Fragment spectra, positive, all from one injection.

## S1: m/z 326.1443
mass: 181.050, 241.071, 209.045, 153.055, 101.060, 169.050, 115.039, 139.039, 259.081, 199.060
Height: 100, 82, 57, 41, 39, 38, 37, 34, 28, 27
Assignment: Fragments: 241.071 C11H13O6+, 209.045 C10H9O5+, 181.050 C9H9O4+. Likely formula C12H20O9 ([M+NH4]+, ion C12H24NO9+). (p = 0.97). Observed at 2.6 min.

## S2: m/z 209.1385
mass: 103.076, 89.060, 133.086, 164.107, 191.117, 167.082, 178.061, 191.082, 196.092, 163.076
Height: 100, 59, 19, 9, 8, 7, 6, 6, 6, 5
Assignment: Likely formula C9H20O5 ([M+H]+, ion C9H21O5+). (p = 0.97). Observed at 2.8 min.
Structure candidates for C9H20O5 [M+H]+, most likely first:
- 0.44 COCCOCCOCCOCCO
- 0.56 none of these

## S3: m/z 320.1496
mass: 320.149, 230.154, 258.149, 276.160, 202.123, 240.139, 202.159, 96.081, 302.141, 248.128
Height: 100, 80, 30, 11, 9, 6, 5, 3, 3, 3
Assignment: Likely formula C17H21NO5 ([M+H]+, ion C17H22NO5+). (p = 0.89). Observed at 2.8 min.

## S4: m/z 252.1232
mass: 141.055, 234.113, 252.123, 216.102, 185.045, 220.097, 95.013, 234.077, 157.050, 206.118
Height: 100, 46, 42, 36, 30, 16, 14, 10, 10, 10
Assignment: Likely formula C13H17NO4 ([M+H]+, ion C13H18NO4+). (p = 0.86). Observed at 3.0 min.

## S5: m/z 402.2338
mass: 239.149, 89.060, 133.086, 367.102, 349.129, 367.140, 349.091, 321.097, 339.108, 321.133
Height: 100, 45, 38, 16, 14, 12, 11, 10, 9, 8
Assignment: Likely formula C16H32O10 ([M+NH4]+, ion C16H36NO10+). (p = 0.97). Observed at 3.0 min.

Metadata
Source given for the study: environmental samples
Acquired on: Q Exactive
Sample: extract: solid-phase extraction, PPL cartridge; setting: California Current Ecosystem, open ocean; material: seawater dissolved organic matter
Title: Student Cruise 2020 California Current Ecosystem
Keywords: DOM, Ocean, CCE
